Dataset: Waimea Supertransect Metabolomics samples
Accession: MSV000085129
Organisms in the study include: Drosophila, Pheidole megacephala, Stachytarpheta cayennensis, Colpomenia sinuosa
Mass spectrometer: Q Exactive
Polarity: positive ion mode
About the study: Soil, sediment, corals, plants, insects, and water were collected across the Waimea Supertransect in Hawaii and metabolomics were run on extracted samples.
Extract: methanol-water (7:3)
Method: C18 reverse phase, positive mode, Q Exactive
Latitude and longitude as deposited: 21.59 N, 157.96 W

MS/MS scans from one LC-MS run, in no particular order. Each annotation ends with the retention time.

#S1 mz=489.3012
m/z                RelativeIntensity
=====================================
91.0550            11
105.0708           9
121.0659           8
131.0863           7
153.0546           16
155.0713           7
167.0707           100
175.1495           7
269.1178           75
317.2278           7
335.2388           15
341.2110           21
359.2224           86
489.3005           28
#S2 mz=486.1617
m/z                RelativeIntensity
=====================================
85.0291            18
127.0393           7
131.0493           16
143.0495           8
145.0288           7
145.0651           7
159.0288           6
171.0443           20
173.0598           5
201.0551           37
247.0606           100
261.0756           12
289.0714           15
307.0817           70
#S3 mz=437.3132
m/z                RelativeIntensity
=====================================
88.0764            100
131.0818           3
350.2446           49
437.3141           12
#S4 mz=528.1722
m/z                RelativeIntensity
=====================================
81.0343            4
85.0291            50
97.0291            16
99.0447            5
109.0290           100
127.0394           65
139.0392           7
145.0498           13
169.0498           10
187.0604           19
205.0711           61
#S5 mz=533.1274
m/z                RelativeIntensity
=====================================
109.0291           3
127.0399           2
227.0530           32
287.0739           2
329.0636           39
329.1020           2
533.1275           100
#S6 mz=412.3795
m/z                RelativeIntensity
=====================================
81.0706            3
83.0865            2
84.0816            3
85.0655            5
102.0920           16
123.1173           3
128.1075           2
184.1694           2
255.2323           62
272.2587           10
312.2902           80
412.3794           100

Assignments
S1 (489.3012): Precursor ion composition C32H41O4+; no structure assigned. RT = 6.3 min.
Annotated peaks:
- 91.0550 = C7H7+
- 105.0708 = C8H9+
- 121.0659 = C8H9O+
- 131.0863 = C10H11+
- 153.0546 = C8H9O3+
- 155.0713 = C8H11O3+
- 167.0707 = C9H11O3+
- 175.1495 = C13H19+
- 269.1178 = C17H17O3+
- 317.2278 = C24H29+
- 335.2388 = C24H31O+
- 341.2110 = C22H29O3+
- 359.2224 = C22H31O4+
- 489.3005 = C32H41O4+ precursor
S2 (486.1617): Likely formula C21H24O12 ([M+NH4]+, ion C21H28NO12+). RT = 3.5 min.
Chance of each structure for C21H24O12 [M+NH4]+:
- O=C(O)CCc1cc(O)c(O)cc1-c1c(O)cc(O)cc1OC1OC(CO)C(O)C(O)C1O 30%
- O=C1CC(c2ccccc2)C2(O1)C(=O)OC1C(O)COC12OC1OC(CO)C(O)C(O)C1O (in silico) 4%
- other 66%
Annotated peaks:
- 85.0291 = C4H5O2+
- 127.0393 = C6H7O3+
- 131.0493 = C9H7O+
- 143.0495 = C10H7O+
- 145.0288 = C9H5O2+
- 145.0651 = C10H9O+
- 159.0288 = C6H7O5+
- 171.0443 = C11H7O2+
- 173.0598 = C11H9O2+
- 201.0551 = C12H9O3+
- 247.0606 = C13H11O5+
- 261.0756 = C14H13O5+
- 289.0714 = C15H13O6+
- 307.0817 = C15H15O7+
S3 (437.3132): Likely formula C23H40N4O4 ([M+H]+, ion C23H41N4O4+). RT = 4.3 min.
Chance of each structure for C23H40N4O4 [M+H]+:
- O=C(NC1CCC(CC2CCC(NC(=O)N3CCOCC3)CC2)CC1)N1CCOCC1 (in silico) 22%
- other 78%
Annotated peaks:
- 88.0764 = C4H10NO+
- 350.2446 = C19H32N3O3+ (loss of C4H9NO)
- 437.3141 = C23H41N4O4+ precursor
S4 (528.1722): Best formula C23H26O13 as [M+NH4]+; not identified further. RT = 3.7 min.
Annotated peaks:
- 81.0343 = C5H5O+
- 85.0291 = C4H5O2+
- 97.0291 = C5H5O2+
- 99.0447 = C5H7O2+
- 109.0290 = C6H5O2+
- 127.0394 = C6H7O3+
- 139.0392 = C7H7O3+
- 145.0498 = C6H9O4+
- 169.0498 = C8H9O4+
- 187.0604 = C8H11O5+
- 205.0711 = C8H13O6+
S5 (533.1274): Composition C23H26NaO13+; not identified further. Confidence 0.95. RT = 3.7 min.
Annotated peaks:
- 109.0291 = C6H5O2+
- 127.0399 = C6H7O3+
- 227.0530 = C8H12NaO6+
- 287.0739 = C10H16NaO8+
- 329.0636 = C15H14NaO7+
- 533.1275 = C23H26NaO13+ precursor
S6 (412.3795): Likely formula C25H49NO3 ([M+H]+, ion C25H50NO3+). Confidence 0.90. RT = 5.0 min.
Chance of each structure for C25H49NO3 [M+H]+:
- CCCCCCCCCCCCCC(=O)OCCN1C(C)(C)CC(O)CC1(C)C (in silico) 18%
- other 82%
Annotated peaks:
- 85.0655 = C5H9O+
- 102.0920 = C5H12NO+
- 123.1173 = C9H15+
- 255.2323 = C16H31O2+
- 272.2587 = C16H34NO2+
- 312.2902 = C19H38NO2+
- 412.3794 = C25H50NO3+ precursor
